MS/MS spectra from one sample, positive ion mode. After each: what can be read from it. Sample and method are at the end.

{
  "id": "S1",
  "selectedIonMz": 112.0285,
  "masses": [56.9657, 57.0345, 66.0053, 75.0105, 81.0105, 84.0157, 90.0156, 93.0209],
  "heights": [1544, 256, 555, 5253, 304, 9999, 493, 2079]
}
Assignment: Unknown. RT 0.1 min.

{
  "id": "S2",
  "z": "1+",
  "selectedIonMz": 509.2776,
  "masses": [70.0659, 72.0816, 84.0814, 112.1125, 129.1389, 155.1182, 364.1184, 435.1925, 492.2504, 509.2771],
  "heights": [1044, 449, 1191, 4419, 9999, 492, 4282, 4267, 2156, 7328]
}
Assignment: Likely formula C28H36N4O5 ([M+H]+, ion C28H37N4O5+). Estimated probability 0.97. RT 7.3 min.
Peaks: 70.0659 = C4H8N+; 72.0816 = C4H10N+; 84.0814 = C5H10N+; 112.1125 = C7H14N+; 129.1389 = C7H17N2+; 155.1182 = C8H15N2O+; 364.1184 = C21H18NO5+; 435.1925 = C25H27N2O5+ (C3H10N2 lost); 492.2504 = C28H34N3O5+ (NH3 lost); 509.2771 = precursor

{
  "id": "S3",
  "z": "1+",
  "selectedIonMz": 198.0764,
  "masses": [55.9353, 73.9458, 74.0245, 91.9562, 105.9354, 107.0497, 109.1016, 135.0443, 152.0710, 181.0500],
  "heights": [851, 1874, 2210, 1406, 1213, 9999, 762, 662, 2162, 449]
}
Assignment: The ion is C9H12NO4+. Estimated probability 1.00. RT 3.2 min.
Peaks: 74.0245 = C2H4NO2+; 107.0497 = C7H7O+ (C2H5NO3 lost); 135.0443 = C8H7O2+ (CH5NO2 lost); 152.0710 = C8H10NO2+ (CH2O2 lost); 181.0500 = C9H9O4+ (NH3 lost)

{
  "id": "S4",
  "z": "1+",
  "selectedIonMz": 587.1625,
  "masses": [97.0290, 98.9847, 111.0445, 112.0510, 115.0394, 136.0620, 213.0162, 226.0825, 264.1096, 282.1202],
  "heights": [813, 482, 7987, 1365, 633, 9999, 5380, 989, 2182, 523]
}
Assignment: Likely formula C20H27N8O11P ([M+H]+, ion C20H28N8O11P+). Estimated probability 0.89. RT 7.3 min.
Peaks: 97.0290 = C5H5O2+; 98.9847 = H4O4P+; 111.0445 = C6H7O2+; 112.0510 = C4H6N3O+; 115.0394 = C5H7O3+

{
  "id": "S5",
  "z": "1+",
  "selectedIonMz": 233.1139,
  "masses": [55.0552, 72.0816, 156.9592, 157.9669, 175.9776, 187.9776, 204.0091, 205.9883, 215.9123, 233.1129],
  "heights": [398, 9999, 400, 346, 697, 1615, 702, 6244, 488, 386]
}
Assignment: Likely formula C9H16N2O5 ([M+H]+, ion C9H17N2O5+). Class: Carboxylic acids and derivatives. Estimated probability 0.98. RT 0.5 min.
Peaks: 72.0816 = C4H10N+; 233.1129 = precursor
Ranked candidates for C9H16N2O5 [M+H]+: H-val-asp-oh, CC(C)C(N)C(=O)NC(CC(=O)O)C(=O)O, p=0.43; other, p=0.57

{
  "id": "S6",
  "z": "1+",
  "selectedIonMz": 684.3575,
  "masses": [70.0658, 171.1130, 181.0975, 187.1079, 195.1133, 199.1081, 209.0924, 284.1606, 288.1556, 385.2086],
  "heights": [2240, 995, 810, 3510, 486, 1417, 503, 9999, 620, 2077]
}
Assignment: Unknown. RT 7.8 min.

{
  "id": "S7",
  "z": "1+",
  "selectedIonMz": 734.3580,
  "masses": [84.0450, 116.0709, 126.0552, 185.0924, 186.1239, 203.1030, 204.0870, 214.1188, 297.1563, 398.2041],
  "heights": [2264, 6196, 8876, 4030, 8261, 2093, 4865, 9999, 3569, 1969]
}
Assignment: Likely formula C30H51N7O14 ([M+H]+, ion C30H52N7O14+). Class: Carboxylic acids and derivatives. Estimated probability 0.93. RT 7.6 min.
Peaks: 84.0450 = C4H6NO+; 116.0709 = C5H10NO2+; 126.0552 = C6H8NO2+; 185.0924 = C8H13N2O3+; 186.1239 = C8H16N3O2+; 203.1030 = C8H15N2O4+; 204.0870 = C8H14NO5+; 214.1188 = C9H16N3O3+

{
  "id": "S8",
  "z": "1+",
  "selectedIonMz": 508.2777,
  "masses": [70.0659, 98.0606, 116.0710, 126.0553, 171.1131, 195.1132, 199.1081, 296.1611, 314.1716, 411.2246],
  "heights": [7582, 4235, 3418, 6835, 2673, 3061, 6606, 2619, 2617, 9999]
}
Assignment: Likely formula C24H37N5O7 ([M+H]+, ion C24H38N5O7+). Class: Polypeptides. Estimated probability 0.99. RT 7.7 min.
Peaks: 70.0659 = C4H8N+; 98.0606 = C5H8NO+; 116.0710 = C5H10NO2+; 126.0553 = C6H8NO2+; 171.1131 = C8H15N2O2+; 195.1132 = C10H15N2O2+; 199.1081 = C9H15N2O3+; 296.1611 = C14H22N3O4+; 314.1716 = C14H24N3O5+; 411.2246 = C19H31N4O6+ (C5H7NO lost)
Ranked candidates for C24H37N5O7 [M+H]+: CC(O)C(NC(=O)C1CCCN1C(=O)C1CCCN1C(=O)C1CCCN1)C(=O)N1CCCC1C(=O)O (in silico), p=0.13; CC(O)C(NC(=O)C1CCCN1C(=O)C1CCCN1)C(=O)N1CCCC1C(=O)N1CCCC1C(=O)O, p=0.10; other, p=0.77

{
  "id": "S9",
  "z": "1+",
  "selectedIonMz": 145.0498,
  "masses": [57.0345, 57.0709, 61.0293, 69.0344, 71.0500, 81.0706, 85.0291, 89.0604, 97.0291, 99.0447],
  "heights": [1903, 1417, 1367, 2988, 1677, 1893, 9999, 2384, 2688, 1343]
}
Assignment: The ion is C6H9O4+. Estimated probability 1.00. RT 0.2 min.
Peaks: 57.0345 = C3H5O+ (C3H4O3 lost); 57.0709 = C4H9+ (C2O4 lost); 61.0293 = C2H5O2+ (C4H4O2 lost); 69.0344 = C4H5O+ (C2H4O3 lost); 71.0500 = C4H7O+ (C2H2O3 lost); 85.0291 = C4H5O2+ (C2H4O2 lost); 89.0604 = C4H9O2+ (C2O2 lost); 97.0291 = C5H5O2+ (CH4O2 lost); 99.0447 = C5H7O2+ (CH2O2 lost)

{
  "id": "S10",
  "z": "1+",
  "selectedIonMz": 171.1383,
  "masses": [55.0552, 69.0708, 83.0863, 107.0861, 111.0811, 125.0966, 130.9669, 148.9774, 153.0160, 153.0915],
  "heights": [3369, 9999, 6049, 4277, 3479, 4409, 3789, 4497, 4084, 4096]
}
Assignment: Likely formula C10H18O2 ([M+H]+, ion C10H19O2+). Estimated probability 0.99. RT 6.2 min.
Peaks: 55.0552 = C4H7+; 69.0708 = C5H9+; 83.0863 = C6H11+ (C4H8O2 lost); 107.0861 = C8H11+ (C2H8O2 lost); 111.0811 = C7H11O+ (C3H8O lost); 125.0966 = C8H13O+ (C2H6O lost)

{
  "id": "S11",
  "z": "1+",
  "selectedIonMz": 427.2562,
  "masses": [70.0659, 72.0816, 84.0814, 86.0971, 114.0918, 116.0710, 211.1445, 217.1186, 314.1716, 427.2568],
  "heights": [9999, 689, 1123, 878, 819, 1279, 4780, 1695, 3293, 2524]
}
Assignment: Likely formula C20H34N4O6 ([M+H]+, ion C20H35N4O6+). Class: Polypeptides. Estimated probability 0.94. RT 7.7 min.
Peaks: 70.0659 = C4H8N+; 72.0816 = C4H10N+; 84.0814 = C5H10N+; 86.0971 = C5H12N+; 114.0918 = C6H12NO+; 116.0710 = C5H10NO2+; 211.1445 = C11H19N2O2+; 217.1186 = C9H17N2O4+; 314.1716 = C14H24N3O5+; 427.2568 = precursor
Ranked candidates for C20H34N4O6 [M+H]+: CC(C)CC(N)C(=O)N1CCCC1C(=O)N1CCCC1C(=O)NC(C(=O)O)C(C)O (in silico), p=0.05; CCC(C)C(N)C(=O)N1CCCC1C(=O)N1CCCC1C(=O)NC(C(=O)O)C(C)O (in silico), p=0.05; other, p=0.90

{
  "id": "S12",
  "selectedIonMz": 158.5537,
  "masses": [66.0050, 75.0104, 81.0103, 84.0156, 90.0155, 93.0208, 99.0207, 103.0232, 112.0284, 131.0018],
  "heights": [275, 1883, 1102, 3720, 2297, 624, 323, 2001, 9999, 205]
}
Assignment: No annotation. RT 0.2 min.

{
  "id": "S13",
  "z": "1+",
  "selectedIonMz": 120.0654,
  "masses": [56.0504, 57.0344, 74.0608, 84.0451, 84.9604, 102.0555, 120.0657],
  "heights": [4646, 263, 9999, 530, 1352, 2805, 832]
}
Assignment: Likely formula C4H9NO3 ([M+H]+, ion C4H10NO3+). Class: Carboxylic acids and derivatives. Estimated probability 1.00. RT 0.0 min.
Peaks: 56.0504 = C3H6N+ (CH2O2 + H2O lost); 74.0608 = C3H8NO+ (CH2O2 lost); 84.0451 = C4H6NO+ (2 H2O lost); 102.0555 = C4H8NO2+ (H2O lost); 120.0657 = precursor
Ranked candidates for C4H9NO3 [M+H]+: threonine, CC(O)C(N)C(=O)O, p=0.16; other, p=0.84

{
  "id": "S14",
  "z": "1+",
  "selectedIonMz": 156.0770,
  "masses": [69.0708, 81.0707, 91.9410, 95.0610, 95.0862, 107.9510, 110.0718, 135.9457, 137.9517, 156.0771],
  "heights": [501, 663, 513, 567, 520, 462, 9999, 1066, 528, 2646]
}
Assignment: Likely formula C6H9N3O2 ([M+H]+, ion C6H10N3O2+). Estimated probability 0.92. RT 2.1 min.
Peaks: 69.0708 = C5H9+ (CHN3O2 lost); 95.0610 = C5H7N2+ (CH3NO2 lost); 110.0718 = C5H8N3+ (CH2O2 lost); 156.0771 = precursor
Ranked candidates for C6H9N3O2 [M+H]+: histidine, NC(Cc1c[nH]cn1)C(=O)O, p=0.35; Cc1ncc(N)n1CC(=O)O (in silico), p=0.07; 3-Imidazolyl-alanine, NC(Cc1ncc[nH]1)C(=O)O, p=0.03; other, p=0.55

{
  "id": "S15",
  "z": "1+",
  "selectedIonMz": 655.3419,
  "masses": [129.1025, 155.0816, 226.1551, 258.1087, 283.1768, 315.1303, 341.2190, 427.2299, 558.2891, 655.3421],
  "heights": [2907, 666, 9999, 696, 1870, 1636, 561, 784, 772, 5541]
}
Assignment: Likely formula C28H46N8O10 ([M+H]+, ion C28H47N8O10+). Class: Polypeptides. Estimated probability 0.92. RT 7.5 min.
Peaks: 129.1025 = C6H13N2O+; 155.0816 = C7H11N2O2+; 226.1551 = C11H20N3O2+; 258.1087 = C10H16N3O5+; 558.2891 = C23H40N7O9+ (C5H7NO lost); 655.3421 = precursor
Ranked candidates for C28H46N8O10 [M+H]+: CC(=O)NC(C)C(=O)NC(CO)C(=O)NCC(=O)NCC(=O)N1CCCC1C(=O)NC(CCCCN)C(=O)N1CCCC1C(=O)O (in silico), p=0.20; other, p=0.80

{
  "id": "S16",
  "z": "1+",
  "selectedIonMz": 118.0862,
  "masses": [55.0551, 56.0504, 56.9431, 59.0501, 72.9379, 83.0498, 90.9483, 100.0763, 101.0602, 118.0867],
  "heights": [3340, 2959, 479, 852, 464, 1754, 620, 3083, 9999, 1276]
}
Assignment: Level 3: C5H11NO2 | [M+H]+ | 5-aminopentanoate or isomer | NCCCCC(=O)O Ambiguous: 3-Amino-2,2-dimethylpropanoic acid (CC(C)(CN)C(=O)O) fits too. Class: Carboxylic acids and derivatives. RT 0.0 min.
Peaks: 55.0551 = C4H7+ (CH5NO2 lost); 56.0504 = C3H6N+ (C2H6O2 lost); 59.0501 = C3H7O+ (C2H5NO lost); 83.0498 = C5H7O+ (H2O + NH3 lost); 100.0763 = C5H10NO+ (H2O lost); 101.0602 = C5H9O2+ (NH3 lost); 118.0867 = precursor

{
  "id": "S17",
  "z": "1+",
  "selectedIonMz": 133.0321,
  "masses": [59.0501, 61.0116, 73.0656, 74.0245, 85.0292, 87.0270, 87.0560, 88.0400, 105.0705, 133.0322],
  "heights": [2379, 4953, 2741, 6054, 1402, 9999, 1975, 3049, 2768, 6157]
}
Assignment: The ion is C5H9O2S+. This ion alone may not settle the call. Estimated probability 0.96. RT 1.2 min.
Peaks: 59.0501 = C3H7O+ (C2H2OS lost); 61.0116 = C2H5S+ (C3H4O2 lost); 73.0656 = C4H9O+ (COS lost); 85.0292 = C4H5O2+ (CH4S lost); 87.0270 = C4H7S+ (CH2O2 lost); 133.0322 = precursor

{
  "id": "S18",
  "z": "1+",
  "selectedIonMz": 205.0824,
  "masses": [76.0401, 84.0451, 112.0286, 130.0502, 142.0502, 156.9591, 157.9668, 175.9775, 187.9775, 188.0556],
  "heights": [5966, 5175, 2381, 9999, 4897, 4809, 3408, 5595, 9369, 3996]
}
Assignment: Likely formula C7H12N2O5 ([M+H]+, ion C7H13N2O5+). Class: Carboxylic acids and derivatives. Estimated probability 0.99. RT 0.2 min.
Peaks: 76.0401 = C2H6NO2+; 84.0451 = C4H6NO+; 130.0502 = C5H8NO3+ (C2H5NO2 lost); 142.0502 = C6H8NO3+ (CH5NO2 lost); 188.0556 = C7H10NO5+ (NH3 lost)
Ranked candidates for C7H12N2O5 [M+H]+: Glutamylglycine, NC(CCC(=O)NCC(=O)O)C(=O)O, p=0.20; other, p=0.80

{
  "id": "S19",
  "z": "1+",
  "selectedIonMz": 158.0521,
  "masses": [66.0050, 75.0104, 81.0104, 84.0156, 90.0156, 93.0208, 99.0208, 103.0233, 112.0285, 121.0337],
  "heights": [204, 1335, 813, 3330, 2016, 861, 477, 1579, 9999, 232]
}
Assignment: Unknown. RT 0.4 min.

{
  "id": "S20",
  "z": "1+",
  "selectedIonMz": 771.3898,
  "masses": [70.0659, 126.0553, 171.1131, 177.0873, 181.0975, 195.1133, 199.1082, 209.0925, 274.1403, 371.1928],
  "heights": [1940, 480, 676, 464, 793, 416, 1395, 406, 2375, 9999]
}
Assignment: Not annotated. RT 7.9 min.

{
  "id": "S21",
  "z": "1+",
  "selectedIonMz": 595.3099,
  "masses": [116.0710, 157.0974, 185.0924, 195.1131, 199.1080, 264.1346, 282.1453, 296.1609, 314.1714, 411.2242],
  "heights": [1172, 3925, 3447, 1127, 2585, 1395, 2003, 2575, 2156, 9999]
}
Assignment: Likely formula C27H42N6O9 ([M+H]+, ion C27H43N6O9+). Class: Polypeptides. Estimated probability 0.97. RT 7.7 min.
Peaks: 116.0710 = C5H10NO2+; 157.0974 = C7H13N2O2+; 185.0924 = C8H13N2O3+; 195.1131 = C10H15N2O2+; 199.1080 = C9H15N2O3+; 264.1346 = C13H18N3O3+; 282.1453 = C13H20N3O4+; 296.1609 = C14H22N3O4+; 314.1714 = C14H24N3O5+
Ranked candidates for C27H42N6O9 [M+H]+: CC(O)C(NC(=O)C1CCCN1C(=O)C1CCCN1C(=O)C1CCCN1C(=O)C(N)CO)C(=O)N1CCCC1C(=O)O (in silico), p=0.22; other, p=0.78

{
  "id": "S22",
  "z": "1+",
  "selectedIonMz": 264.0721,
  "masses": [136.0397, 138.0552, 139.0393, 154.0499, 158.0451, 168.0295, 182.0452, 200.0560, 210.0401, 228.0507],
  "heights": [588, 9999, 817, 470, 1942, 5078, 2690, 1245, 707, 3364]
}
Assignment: Likely formula C9H13NO8 ([M+H]+, ion C9H14NO8+). Class: Carboxylic acids and derivatives. Estimated probability 0.99. RT 0.7 min.
Peaks: 136.0397 = C7H6NO2+; 138.0552 = C7H8NO2+; 139.0393 = C7H7O3+; 154.0499 = C7H8NO3+; 158.0451 = C6H8NO4+; 168.0295 = C7H6NO4+ (C2H8O4 lost); 182.0452 = C8H8NO4+ (CH6O4 lost); 200.0560 = C8H10NO5+ (CH2O2 + H2O lost); 210.0401 = C9H8NO5+ (3 H2O lost); 228.0507 = C9H10NO6+ (2 H2O lost)

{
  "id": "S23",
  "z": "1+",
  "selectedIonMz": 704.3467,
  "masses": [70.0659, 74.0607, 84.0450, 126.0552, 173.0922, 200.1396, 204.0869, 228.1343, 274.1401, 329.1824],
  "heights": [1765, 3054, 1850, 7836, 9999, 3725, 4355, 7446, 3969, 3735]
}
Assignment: Likely formula C29H49N7O13 ([M+H]+, ion C29H50N7O13+). Class: Carboxylic acids and derivatives. Estimated probability 0.93. RT 7.6 min.
Peaks: 70.0659 = C4H8N+; 74.0607 = C3H8NO+; 84.0450 = C4H6NO+; 126.0552 = C6H8NO2+; 173.0922 = C7H13N2O3+; 200.1396 = C9H18N3O2+; 204.0869 = C8H14NO5+; 274.1401 = C11H20N3O5+

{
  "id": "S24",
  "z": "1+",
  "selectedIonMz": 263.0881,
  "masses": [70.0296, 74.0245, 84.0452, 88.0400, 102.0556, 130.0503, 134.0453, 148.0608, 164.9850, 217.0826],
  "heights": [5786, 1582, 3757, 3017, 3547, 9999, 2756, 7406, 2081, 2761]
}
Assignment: Likely formula C9H14N2O7 ([M+H]+, ion C9H15N2O7+). Estimated probability 0.97. RT 0.6 min.
Peaks: 70.0296 = C3H4NO+; 74.0245 = C2H4NO2+; 84.0452 = C4H6NO+; 88.0400 = C3H6NO2+; 102.0556 = C4H8NO2+; 130.0503 = C5H8NO3+; 134.0453 = C4H8NO4+; 148.0608 = C5H10NO4+; 217.0826 = C8H13N2O5+ (CH2O2 lost)
Ranked candidates for C9H14N2O7 [M+H]+: beta-Asp-Glu, NC(CC(=O)NC(CCC(=O)O)C(=O)O)C(=O)O, p=0.28; Asp-Glu, NC(CC(=O)O)C(=O)NC(CCC(=O)O)C(=O)O, p=0.04; other, p=0.68

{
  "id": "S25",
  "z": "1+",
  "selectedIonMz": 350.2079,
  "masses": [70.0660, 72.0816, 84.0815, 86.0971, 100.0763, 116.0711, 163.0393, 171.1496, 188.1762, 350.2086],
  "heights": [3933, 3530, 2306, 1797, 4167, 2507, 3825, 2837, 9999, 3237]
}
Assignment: Likely formula C18H27N3O4 ([M+H]+, ion C18H28N3O4+). Estimated probability 0.93. RT 7.9 min.
Peaks: 70.0660 = C4H8N+; 72.0816 = C4H10N+; 84.0815 = C5H10N+; 86.0971 = C5H12N+; 100.0763 = C5H10NO+; 116.0711 = C5H10NO2+; 163.0393 = C9H7O3+; 171.1496 = C9H19N2O+; 188.1762 = C9H22N3O+; 350.2086 = precursor
Ranked candidates for C18H27N3O4 [M+H]+: CC(=O)NCCCNCCCCNC(=O)C=Cc1ccc(O)c(O)c1 (in silico), p=0.13; other, p=0.87

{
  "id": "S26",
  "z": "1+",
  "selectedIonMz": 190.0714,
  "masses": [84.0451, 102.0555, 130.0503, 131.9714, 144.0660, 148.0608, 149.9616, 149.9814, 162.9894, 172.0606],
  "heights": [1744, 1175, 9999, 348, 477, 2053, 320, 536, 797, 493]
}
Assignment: Likely formula C7H11NO5 ([M+H]+, ion C7H12NO5+). Estimated probability 0.99. RT 4.0 min.
Peaks: 84.0451 = C4H6NO+; 102.0555 = C4H8NO2+ (C3H4O3 lost); 130.0503 = C5H8NO3+ (C2H4O2 lost); 144.0660 = C6H10NO3+ (CH2O2 lost); 148.0608 = C5H10NO4+ (C2H2O lost); 172.0606 = C7H10NO4+ (H2O lost)
Ranked candidates for C7H11NO5 [M+H]+: N-acetyl-dl-glutamic acid, CC(=O)NC(CCC(=O)O)C(=O)O, p=0.34; other, p=0.66

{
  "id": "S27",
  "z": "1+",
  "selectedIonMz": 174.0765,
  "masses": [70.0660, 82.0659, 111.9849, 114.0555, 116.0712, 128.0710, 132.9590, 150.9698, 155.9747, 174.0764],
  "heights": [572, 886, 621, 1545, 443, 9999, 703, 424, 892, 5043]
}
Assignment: Likely formula C7H11NO4 ([M+H]+, ion C7H12NO4+). Class: Carboxylic acids and derivatives. Estimated probability 0.86. RT 1.2 min.
Peaks: 70.0660 = C4H8N+; 82.0659 = C5H8N+ (C2H4O4 lost); 114.0555 = C5H8NO2+ (C2H4O2 lost); 116.0712 = C5H10NO2+ (C2H2O2 lost); 128.0710 = C6H10NO2+ (CH2O2 lost); 174.0764 = precursor

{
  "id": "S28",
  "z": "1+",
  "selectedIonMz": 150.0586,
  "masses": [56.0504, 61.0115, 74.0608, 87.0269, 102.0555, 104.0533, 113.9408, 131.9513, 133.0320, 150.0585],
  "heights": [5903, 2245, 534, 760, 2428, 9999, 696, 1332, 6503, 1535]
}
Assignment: C5H11NO2S, seen as [M+H]+. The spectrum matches Methionine, CSCCC(N)C(=O)O (MSI level 2). (Organic acids and derivatives / Carboxylic acids and derivatives). RT 1.2 min.
Peaks: 56.0504 = C3H6N+ (C2H6O2S lost); 61.0115 = C2H5S+ (C3H7NO2 lost); 74.0608 = C3H8NO+ (C2H4OS lost); 87.0269 = C4H7S+ (CH5NO2 lost); 102.0555 = C4H8NO2+ (CH4S lost); 104.0533 = C4H10NS+ (CH2O2 lost); 133.0320 = C5H9O2S+ (NH3 lost); 150.0585 = precursor

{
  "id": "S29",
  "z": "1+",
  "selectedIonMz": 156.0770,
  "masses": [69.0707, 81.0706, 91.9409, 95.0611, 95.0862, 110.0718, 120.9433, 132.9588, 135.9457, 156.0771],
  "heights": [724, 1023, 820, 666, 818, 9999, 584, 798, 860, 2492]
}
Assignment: Likely formula C6H9N3O2 ([M+H]+, ion C6H10N3O2+). Estimated probability 0.97. RT 1.3 min.
Peaks: 69.0707 = C5H9+ (CHN3O2 lost); 95.0611 = C5H7N2+ (CH3NO2 lost); 110.0718 = C5H8N3+ (CH2O2 lost); 156.0771 = precursor
Ranked candidates for C6H9N3O2 [M+H]+: histidine, NC(Cc1c[nH]cn1)C(=O)O, p=0.22; Cc1ncc(N)n1CC(=O)O (in silico), p=0.08; 2-amino-1,3-diazabicyclo[3.2.0]hept-2-ene-7-carboxylic acid, NC1=NCC2CC(C(=O)O)N12, p=0.06; other, p=0.64

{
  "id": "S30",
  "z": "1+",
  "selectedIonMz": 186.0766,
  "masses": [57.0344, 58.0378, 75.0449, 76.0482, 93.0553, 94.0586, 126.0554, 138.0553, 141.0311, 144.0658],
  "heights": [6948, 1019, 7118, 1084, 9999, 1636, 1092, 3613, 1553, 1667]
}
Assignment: Ion formula probably C8H12NO4+. Estimated probability 0.77. RT 0.2 min.
Peaks: 57.0344 = C3H5O+; 75.0449 = C3H7O2+; 93.0553 = C3H9O3+ (C5H3NO lost); 126.0554 = C6H8NO2+ (C2H4O2 lost); 138.0553 = C7H8NO2+ (CH4O2 lost); 144.0658 = C6H10NO3+ (C2H2O lost)

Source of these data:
Organism: Mus musculus
Instrument: Q-Exactive
Study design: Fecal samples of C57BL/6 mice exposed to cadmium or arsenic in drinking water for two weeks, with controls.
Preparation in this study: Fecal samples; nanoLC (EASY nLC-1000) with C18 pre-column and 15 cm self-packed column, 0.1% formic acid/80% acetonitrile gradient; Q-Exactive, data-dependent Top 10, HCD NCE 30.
Method: nanoLC Q-Exactive positive DDA
Strain: C57BL/6
Time: 2 weeks exposure
Medium: drinking water
Material: feces
Title: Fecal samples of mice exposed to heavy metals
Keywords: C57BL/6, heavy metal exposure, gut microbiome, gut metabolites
